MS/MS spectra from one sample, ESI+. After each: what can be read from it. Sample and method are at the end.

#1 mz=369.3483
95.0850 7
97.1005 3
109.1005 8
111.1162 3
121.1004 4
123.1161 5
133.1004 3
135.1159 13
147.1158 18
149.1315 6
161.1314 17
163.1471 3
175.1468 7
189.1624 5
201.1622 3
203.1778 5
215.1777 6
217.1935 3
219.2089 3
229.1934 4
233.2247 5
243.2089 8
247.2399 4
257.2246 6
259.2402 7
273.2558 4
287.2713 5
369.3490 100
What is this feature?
Composition C27H45+; not identified further. Confidence 1.00. RT 71.3 min.
Assigned peaks: 95.0850 C7H11+; 97.1005 C7H13+; 109.1005 C8H13+; 111.1162 C8H15+; 121.1004 C9H13+; 123.1161 C9H15+; 133.1004 C10H13+; 135.1159 C10H15+; 147.1158 C11H15+; 149.1315 C11H17+; 161.1314 C12H17+; 163.1471 C12H19+; 175.1468 C13H19+ (loss of C14H26); 189.1624 C14H21+ (loss of C13H24); 201.1622 C15H21+ (loss of C12H24); 203.1778 C15H23+ (loss of C12H22); 215.1777 C16H23+ (loss of C11H22); 217.1935 C16H25+ (loss of C11H20); 219.2089 C16H27+ (loss of C11H18); 229.1934 C17H25+ (loss of C10H20); 233.2247 C17H29+ (loss of C10H16); 243.2089 C18H27+ (loss of C9H18); 247.2399 C18H31+ (loss of C9H14); 257.2246 C19H29+ (loss of C8H16); 259.2402 C19H31+ (loss of C8H14); 273.2558 C20H33+ (loss of C7H12); 287.2713 C21H35+ (loss of C6H10); 369.3490 C27H45+ precursor

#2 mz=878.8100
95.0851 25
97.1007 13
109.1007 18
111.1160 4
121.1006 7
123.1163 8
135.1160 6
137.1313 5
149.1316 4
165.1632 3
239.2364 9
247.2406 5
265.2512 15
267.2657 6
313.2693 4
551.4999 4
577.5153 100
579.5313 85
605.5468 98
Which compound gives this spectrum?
triacylglycerol; TG 52:1; C55H104O6; [M+NH4]+. RT 71.6 min.
Assigned peaks: 95.0851 C7H11+; 97.1007 C7H13+; 109.1007 C8H13+; 111.1160 C8H15+; 121.1006 C9H13+; 123.1163 C9H15+; 135.1160 C10H15+; 137.1313 C10H17+; 239.2364 C16H31O+; 247.2406 C18H31+; 265.2512 C18H33O+; 267.2657 C18H35O+; 551.4999 C35H67O4+; 577.5153 C37H69O4+; 579.5313 C37H71O4+; 605.5468 C39H73O4+

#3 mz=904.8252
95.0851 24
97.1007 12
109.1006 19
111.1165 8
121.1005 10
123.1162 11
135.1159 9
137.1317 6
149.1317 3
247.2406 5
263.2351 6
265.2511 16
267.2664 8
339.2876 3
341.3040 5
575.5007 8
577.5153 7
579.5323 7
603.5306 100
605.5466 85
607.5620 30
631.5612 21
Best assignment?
triacylglycerol; TG 54:2; C57H106O6; [M+NH4]+. RT 71.7 min.
Assigned peaks: 95.0851 C7H11+; 97.1007 C7H13+; 109.1006 C8H13+; 111.1165 C8H15+; 121.1005 C9H13+; 123.1162 C9H15+; 135.1159 C10H15+; 137.1317 C10H17+; 247.2406 C18H31+; 263.2351 C18H31O+; 265.2511 C18H33O+; 267.2664 C18H35O+; 341.3040 C21H41O3+; 575.5007 C37H67O4+; 577.5153 C37H69O4+; 579.5323 C37H71O4+; 603.5306 C39H71O4+; 605.5466 C39H73O4+; 607.5620 C39H75O4+; 631.5612 C41H75O4+

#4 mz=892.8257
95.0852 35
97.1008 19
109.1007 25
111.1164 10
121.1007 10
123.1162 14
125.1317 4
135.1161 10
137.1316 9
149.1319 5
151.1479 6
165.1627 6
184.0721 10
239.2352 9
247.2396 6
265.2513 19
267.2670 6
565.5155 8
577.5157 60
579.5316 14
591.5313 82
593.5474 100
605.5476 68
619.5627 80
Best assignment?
[M+NH4]+ of TG 53:1, C56H106O6 (rule-based lipid annotation). RT 71.7 min.
Assigned peaks: 95.0852 C7H11+; 97.1008 C7H13+; 109.1007 C8H13+; 111.1164 C8H15+; 121.1007 C9H13+; 123.1162 C9H15+; 135.1161 C10H15+; 137.1316 C10H17+; 149.1319 C11H17+; 151.1479 C11H19+; 165.1627 C12H21+; 239.2352 C16H31O+; 247.2396 C18H31+; 265.2513 C18H33O+; 267.2670 C18H35O+; 565.5155 C36H69O4+; 577.5157 C37H69O4+; 579.5316 C37H71O4+; 591.5313 C38H71O4+; 593.5474 C38H73O4+; 605.5476 C39H73O4+; 619.5627 C40H75O4+

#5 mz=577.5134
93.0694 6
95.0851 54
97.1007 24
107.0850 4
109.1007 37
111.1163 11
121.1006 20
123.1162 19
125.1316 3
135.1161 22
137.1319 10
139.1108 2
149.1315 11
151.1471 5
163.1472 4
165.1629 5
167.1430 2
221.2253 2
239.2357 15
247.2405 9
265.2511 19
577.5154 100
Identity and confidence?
Composition C37H69O4+; not identified further. Confidence 1.00. RT 71.9 min.
Assigned peaks: 93.0694 C7H9+; 95.0851 C7H11+; 97.1007 C7H13+; 107.0850 C8H11+; 109.1007 C8H13+; 111.1163 C8H15+; 121.1006 C9H13+; 123.1162 C9H15+; 125.1316 C9H17+; 135.1161 C10H15+; 137.1319 C10H17+; 149.1315 C11H17+; 151.1471 C11H19+; 163.1472 C12H19+; 165.1629 C12H21+; 221.2253 C16H29+; 239.2357 C16H31O+; 247.2405 C18H31+; 265.2511 C18H33O+; 577.5154 C37H69O4+ precursor

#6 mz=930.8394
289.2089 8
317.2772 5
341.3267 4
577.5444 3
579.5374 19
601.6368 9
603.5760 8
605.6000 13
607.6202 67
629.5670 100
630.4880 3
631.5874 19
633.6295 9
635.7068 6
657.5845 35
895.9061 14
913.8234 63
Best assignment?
Composition C59H112NO6+; not identified further. Confidence 0.97. RT 71.9 min.
Assigned peaks: 629.5670 C38H77O6+; 631.5874 C41H77NO3+•

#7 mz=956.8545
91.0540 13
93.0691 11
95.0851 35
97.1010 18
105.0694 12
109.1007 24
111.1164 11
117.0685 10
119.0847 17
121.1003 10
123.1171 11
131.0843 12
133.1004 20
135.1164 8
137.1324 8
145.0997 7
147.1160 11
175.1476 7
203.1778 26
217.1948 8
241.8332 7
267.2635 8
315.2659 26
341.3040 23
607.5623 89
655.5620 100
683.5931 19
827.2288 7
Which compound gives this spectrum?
[M+NH4]+ of TG 58:4, C61H110O6 (rule-based lipid annotation). Only the total of carbons and double bonds is known. RT 72.0 min.
Assigned peaks: 91.0540 C7H7+; 93.0691 C7H9+; 95.0851 C7H11+; 97.1010 C7H13+; 105.0694 C8H9+; 109.1007 C8H13+; 111.1164 C8H15+; 117.0685 C9H9+; 119.0847 C9H11+; 121.1003 C9H13+; 123.1171 C9H15+; 131.0843 C10H11+; 133.1004 C10H13+; 135.1164 C10H15+; 137.1324 C10H17+; 145.0997 C11H13+; 147.1160 C11H15+; 175.1476 C13H19+; 203.1778 C15H23+; 217.1948 C16H25+; 315.2659 C22H35O+; 341.3040 C21H41O3+; 607.5623 C39H75O4+; 655.5620 C43H75O4+; 683.5931 C45H79O4+

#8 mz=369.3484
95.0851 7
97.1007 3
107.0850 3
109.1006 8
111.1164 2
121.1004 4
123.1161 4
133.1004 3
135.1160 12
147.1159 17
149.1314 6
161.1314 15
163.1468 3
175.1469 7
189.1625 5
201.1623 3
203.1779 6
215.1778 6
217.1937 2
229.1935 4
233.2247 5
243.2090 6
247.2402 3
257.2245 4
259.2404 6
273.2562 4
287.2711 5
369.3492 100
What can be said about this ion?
Composition C27H45+; not identified further. Likely class: Steroids and steroid derivatives. Confidence 1.00. RT 72.2 min.
Assigned peaks: 95.0851 C7H11+; 97.1007 C7H13+; 107.0850 C8H11+; 109.1006 C8H13+; 111.1164 C8H15+; 121.1004 C9H13+; 123.1161 C9H15+; 133.1004 C10H13+; 135.1160 C10H15+; 147.1159 C11H15+; 149.1314 C11H17+; 161.1314 C12H17+; 163.1468 C12H19+; 175.1469 C13H19+ (loss of C14H26); 189.1625 C14H21+ (loss of C13H24); 201.1623 C15H21+ (loss of C12H24); 203.1779 C15H23+ (loss of C12H22); 215.1778 C16H23+ (loss of C11H22); 217.1937 C16H25+ (loss of C11H20); 229.1935 C17H25+ (loss of C10H20); 233.2247 C17H29+ (loss of C10H16); 243.2090 C18H27+ (loss of C9H18); 247.2402 C18H31+ (loss of C9H14); 257.2245 C19H29+ (loss of C8H16); 259.2404 C19H31+ (loss of C8H14); 273.2562 C20H33+ (loss of C7H12); 287.2711 C21H35+ (loss of C6H10); 369.3492 C27H45+ precursor

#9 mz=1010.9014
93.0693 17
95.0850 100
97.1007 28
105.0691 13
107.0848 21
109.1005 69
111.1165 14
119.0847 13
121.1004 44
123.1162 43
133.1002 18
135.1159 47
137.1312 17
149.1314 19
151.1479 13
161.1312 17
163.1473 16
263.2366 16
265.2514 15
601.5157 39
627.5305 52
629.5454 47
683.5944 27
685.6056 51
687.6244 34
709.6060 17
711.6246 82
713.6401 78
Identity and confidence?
Level 3: TG 62:5 | C65H116O6 | [M+NH4]+. RT 72.3 min.
Assigned peaks: 93.0693 C7H9+; 95.0850 C7H11+; 97.1007 C7H13+; 105.0691 C8H9+; 107.0848 C8H11+; 109.1005 C8H13+; 111.1165 C8H15+; 119.0847 C9H11+; 121.1004 C9H13+; 123.1162 C9H15+; 133.1002 C10H13+; 135.1159 C10H15+; 137.1312 C10H17+; 149.1314 C11H17+; 151.1479 C11H19+; 161.1312 C12H17+; 163.1473 C12H19+; 263.2366 C18H31O+; 265.2514 C18H33O+; 601.5157 C39H69O4+; 627.5305 C41H71O4+; 629.5454 C41H73O4+; 683.5944 C45H79O4+; 687.6244 C45H83O4+; 709.6060 C47H81O4+; 711.6246 C47H83O4+; 713.6401 C47H85O4+

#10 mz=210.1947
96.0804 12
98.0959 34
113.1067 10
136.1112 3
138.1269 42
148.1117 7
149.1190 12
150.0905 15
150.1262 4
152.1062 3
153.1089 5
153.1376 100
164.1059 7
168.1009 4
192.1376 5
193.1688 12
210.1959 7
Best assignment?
Likely formula C12H23N3 ([M+H]+, ion C12H24N3+). Confidence 0.85. RT 72.3 min.
Assigned peaks: 96.0804 C6H10N+ (loss of C6H14N2); 98.0959 C6H12N+ (loss of C6H12N2); 113.1067 C6H13N2+ (loss of C6H11N); 138.1269 C9H16N+ (loss of C3H8N2); 149.1190 C10H15N+•; 150.1262 C10H16N+ (loss of C2H8N2); 153.1376 C9H17N2+ (loss of C3H7N); 193.1688 C12H21N2+ (loss of NH3); 210.1959 C12H24N3+ precursor

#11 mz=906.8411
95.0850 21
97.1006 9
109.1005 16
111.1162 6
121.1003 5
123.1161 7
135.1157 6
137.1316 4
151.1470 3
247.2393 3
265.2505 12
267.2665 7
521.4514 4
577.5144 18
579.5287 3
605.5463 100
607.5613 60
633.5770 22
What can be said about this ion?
Lipid: TG 54:1 (C57H108O6, [M+NH4]+). RT 72.3 min.
Assigned peaks: 95.0850 C7H11+; 97.1006 C7H13+; 109.1005 C8H13+; 111.1162 C8H15+; 121.1003 C9H13+; 123.1161 C9H15+; 135.1157 C10H15+; 265.2505 C18H33O+; 267.2665 C18H35O+; 521.4514 C33H61O4+; 577.5144 C37H69O4+; 605.5463 C39H73O4+; 607.5613 C39H75O4+; 633.5770 C41H77O4+

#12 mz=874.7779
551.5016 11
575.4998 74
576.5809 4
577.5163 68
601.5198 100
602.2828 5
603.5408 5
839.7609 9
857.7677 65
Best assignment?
Level 3: TG 52:3 | C55H100O6 | [M+NH4]+. RT 72.4 min.
Assigned peaks: 551.5016 C35H67O4+; 575.4998 C37H67O4+; 577.5163 C37H69O4+

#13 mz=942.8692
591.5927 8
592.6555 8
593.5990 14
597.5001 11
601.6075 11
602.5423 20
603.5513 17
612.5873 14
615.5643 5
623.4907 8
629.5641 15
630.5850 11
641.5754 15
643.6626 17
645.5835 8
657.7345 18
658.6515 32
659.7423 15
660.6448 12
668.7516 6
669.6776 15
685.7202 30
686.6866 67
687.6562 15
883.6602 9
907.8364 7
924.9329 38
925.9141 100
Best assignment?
Unassigned. RT 72.4 min.

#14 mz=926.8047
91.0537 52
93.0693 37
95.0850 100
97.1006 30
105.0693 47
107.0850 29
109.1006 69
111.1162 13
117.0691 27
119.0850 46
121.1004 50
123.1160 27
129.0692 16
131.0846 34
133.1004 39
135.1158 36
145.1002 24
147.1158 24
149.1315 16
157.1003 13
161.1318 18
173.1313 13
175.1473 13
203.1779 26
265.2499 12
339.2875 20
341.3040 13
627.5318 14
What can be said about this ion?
Ion C59H108NO6+; neutral C59H104O6, RDBE 8; structure open. RT 72.4 min.
Assigned peaks: 91.0537 C7H7+; 93.0693 C7H9+; 95.0850 C7H11+; 97.1006 C7H13+; 105.0693 C8H9+; 107.0850 C8H11+; 109.1006 C8H13+; 111.1162 C8H15+; 117.0691 C9H9+; 119.0850 C9H11+; 121.1004 C9H13+; 123.1160 C9H15+; 129.0692 C10H9+; 131.0846 C10H11+; 133.1004 C10H13+; 135.1158 C10H15+; 145.1002 C11H13+; 147.1158 C11H15+; 149.1315 C11H17+; 157.1003 C12H13+; 161.1318 C12H17+; 173.1313 C13H17+; 175.1473 C13H19+; 203.1779 C15H23+; 339.2875 C21H39O3+; 341.3040 C21H41O3+; 627.5318 C41H71O4+

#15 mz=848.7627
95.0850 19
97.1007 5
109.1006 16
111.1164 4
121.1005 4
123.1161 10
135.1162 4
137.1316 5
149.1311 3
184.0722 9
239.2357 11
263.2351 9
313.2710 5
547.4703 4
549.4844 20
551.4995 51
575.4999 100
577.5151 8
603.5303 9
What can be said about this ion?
[M+NH4]+ of TG 50:2, C53H98O6 (rule-based lipid annotation). RT 72.5 min.
Assigned peaks: 95.0850 C7H11+; 97.1007 C7H13+; 109.1006 C8H13+; 123.1161 C9H15+; 135.1162 C10H15+; 137.1316 C10H17+; 239.2357 C16H31O+; 263.2351 C18H31O+; 313.2710 C19H37O3+; 547.4703 C35H63O4+; 549.4844 C35H65O4+; 551.4995 C35H67O4+; 575.4999 C37H67O4+; 577.5151 C37H69O4+; 603.5303 C39H71O4+

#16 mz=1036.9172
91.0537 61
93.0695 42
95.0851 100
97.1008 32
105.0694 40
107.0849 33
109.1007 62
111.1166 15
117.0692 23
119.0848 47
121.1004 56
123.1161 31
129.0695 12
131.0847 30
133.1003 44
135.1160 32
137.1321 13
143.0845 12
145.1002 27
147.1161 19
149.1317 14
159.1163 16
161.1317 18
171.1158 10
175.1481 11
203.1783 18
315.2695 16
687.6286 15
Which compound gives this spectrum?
Best ion formula, uncertain: C67H122NO6+. RT 72.5 min.
Assigned peaks: 91.0537 C7H7+; 93.0695 C7H9+; 95.0851 C7H11+; 97.1008 C7H13+; 105.0694 C8H9+; 107.0849 C8H11+; 109.1007 C8H13+; 111.1166 C8H15+; 117.0692 C9H9+; 119.0848 C9H11+; 121.1004 C9H13+; 123.1161 C9H15+; 129.0695 C10H9+; 131.0847 C10H11+; 133.1003 C10H13+; 135.1160 C10H15+; 137.1321 C10H17+; 143.0845 C11H11+; 145.1002 C11H13+; 147.1161 C11H15+; 149.1317 C11H17+; 159.1163 C12H15+; 161.1317 C12H17+; 171.1158 C13H15+; 175.1481 C13H19+; 203.1783 C15H23+; 687.6286 C48H81NO+•

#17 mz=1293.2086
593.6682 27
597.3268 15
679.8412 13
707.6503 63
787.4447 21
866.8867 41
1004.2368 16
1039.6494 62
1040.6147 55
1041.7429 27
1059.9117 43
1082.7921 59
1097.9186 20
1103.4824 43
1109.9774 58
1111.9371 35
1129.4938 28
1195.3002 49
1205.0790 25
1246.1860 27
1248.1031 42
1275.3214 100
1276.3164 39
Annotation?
Unknown. RT 72.6 min.

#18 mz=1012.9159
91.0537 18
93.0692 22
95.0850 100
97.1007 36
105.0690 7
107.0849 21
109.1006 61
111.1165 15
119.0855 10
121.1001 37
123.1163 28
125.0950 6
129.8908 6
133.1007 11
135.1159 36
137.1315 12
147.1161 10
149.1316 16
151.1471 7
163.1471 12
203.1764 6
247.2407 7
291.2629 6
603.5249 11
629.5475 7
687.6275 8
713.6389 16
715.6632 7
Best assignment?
Best ion formula, uncertain: C65H122NO6+. RT 72.8 min.
Assigned peaks: 91.0537 C7H7+; 93.0692 C7H9+; 95.0850 C7H11+; 97.1007 C7H13+; 105.0690 C8H9+; 107.0849 C8H11+; 109.1006 C8H13+; 111.1165 C8H15+; 119.0855 C9H11+; 121.1001 C9H13+; 123.1163 C9H15+; 125.0950 C8H13O+; 133.1007 C10H13+; 135.1159 C10H15+; 137.1315 C10H17+; 147.1161 C11H15+; 149.1316 C11H17+; 151.1471 C11H19+; 163.1471 C12H19+; 247.2407 C18H31+; 629.5475 C41H73O4+; 687.6275 C45H83O4+; 713.6389 C47H85O4+

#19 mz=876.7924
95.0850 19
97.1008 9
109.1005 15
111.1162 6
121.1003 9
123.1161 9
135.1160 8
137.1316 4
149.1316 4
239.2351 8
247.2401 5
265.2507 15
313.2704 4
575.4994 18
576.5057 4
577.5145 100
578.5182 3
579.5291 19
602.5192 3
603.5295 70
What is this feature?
Lipid: TG 52:2 (C55H102O6, [M+NH4]+). Only the total of carbons and double bonds is known. RT 72.8 min.
Assigned peaks: 95.0850 C7H11+; 97.1008 C7H13+; 109.1005 C8H13+; 111.1162 C8H15+; 121.1003 C9H13+; 123.1161 C9H15+; 135.1160 C10H15+; 149.1316 C11H17+; 239.2351 C16H31O+; 247.2401 C18H31+; 265.2507 C18H33O+; 575.4994 C37H67O4+; 577.5145 C37H69O4+; 579.5291 C37H71O4+; 603.5295 C39H71O4+

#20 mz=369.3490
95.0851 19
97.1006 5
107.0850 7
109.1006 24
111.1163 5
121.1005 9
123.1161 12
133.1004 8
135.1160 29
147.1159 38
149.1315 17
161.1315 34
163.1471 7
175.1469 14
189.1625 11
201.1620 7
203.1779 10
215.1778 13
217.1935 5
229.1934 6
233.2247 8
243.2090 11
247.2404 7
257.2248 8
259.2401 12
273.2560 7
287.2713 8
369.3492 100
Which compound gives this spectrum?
Composition C27H45+; not identified further. Confidence 1.00. RT 73.3 min.
Assigned peaks: 95.0851 C7H11+; 97.1006 C7H13+; 107.0850 C8H11+; 109.1006 C8H13+; 111.1163 C8H15+; 121.1005 C9H13+; 123.1161 C9H15+; 133.1004 C10H13+; 135.1160 C10H15+; 147.1159 C11H15+; 149.1315 C11H17+; 161.1315 C12H17+; 163.1471 C12H19+; 175.1469 C13H19+ (loss of C14H26); 189.1625 C14H21+ (loss of C13H24); 201.1620 C15H21+ (loss of C12H24); 203.1779 C15H23+ (loss of C12H22); 215.1778 C16H23+ (loss of C11H22); 217.1935 C16H25+ (loss of C11H20); 229.1934 C17H25+ (loss of C10H20); 233.2247 C17H29+ (loss of C10H16); 243.2090 C18H27+ (loss of C9H18); 247.2404 C18H31+ (loss of C9H14); 257.2248 C19H29+ (loss of C8H16); 259.2401 C19H31+ (loss of C8H14); 273.2560 C20H33+ (loss of C7H12); 287.2713 C21H35+ (loss of C6H10); 369.3492 C27H45+ precursor

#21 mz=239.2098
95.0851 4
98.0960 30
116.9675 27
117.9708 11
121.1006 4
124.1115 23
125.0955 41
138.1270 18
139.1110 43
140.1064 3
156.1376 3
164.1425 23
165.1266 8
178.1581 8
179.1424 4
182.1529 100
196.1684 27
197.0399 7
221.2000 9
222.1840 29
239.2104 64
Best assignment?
Likely formula C14H26N2O ([M+H]+, ion C14H27N2O+). Confidence 0.71. RT 73.3 min.
Assigned peaks: 98.0960 C6H12N+ (loss of C8H15NO); 124.1115 C8H14N+ (loss of C6H13NO); 125.0955 C8H13O+ (loss of C6H14N2); 138.1270 C9H16N+ (loss of C5H11NO); 139.1110 C9H15O+ (loss of C5H12N2); 164.1425 C11H18N+ (loss of C3H9NO); 165.1266 C11H17O+ (loss of C3H10N2); 178.1581 C12H20N+ (loss of C2H7NO); 179.1424 C12H19O+ (loss of C2H8N2); 182.1529 C11H20NO+ (loss of C3H7N); 196.1684 C12H22NO+ (loss of C2H5N); 221.2000 C14H25N2+ (loss of H2O); 222.1840 C14H24NO+ (loss of NH3); 239.2104 C14H27N2O+ precursor

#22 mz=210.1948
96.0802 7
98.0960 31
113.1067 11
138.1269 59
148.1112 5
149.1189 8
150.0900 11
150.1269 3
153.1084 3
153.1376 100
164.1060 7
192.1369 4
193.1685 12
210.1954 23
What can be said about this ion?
Likely formula C12H23N3 ([M+H]+, ion C12H24N3+). Confidence 0.85. RT 73.3 min.
Assigned peaks: 96.0802 C6H10N+ (loss of C6H14N2); 98.0960 C6H12N+ (loss of C6H12N2); 113.1067 C6H13N2+ (loss of C6H11N); 138.1269 C9H16N+ (loss of C3H8N2); 153.1376 C9H17N2+ (loss of C3H7N); 193.1685 C12H21N2+ (loss of NH3); 210.1954 C12H24N3+ precursor

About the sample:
Source: Mus musculus
Run details: strain: C57BL/6J; method: LC-MS/MS lipidomics, HSS T3 column, Velos Orbitrap, positive mode; material: lung
Project: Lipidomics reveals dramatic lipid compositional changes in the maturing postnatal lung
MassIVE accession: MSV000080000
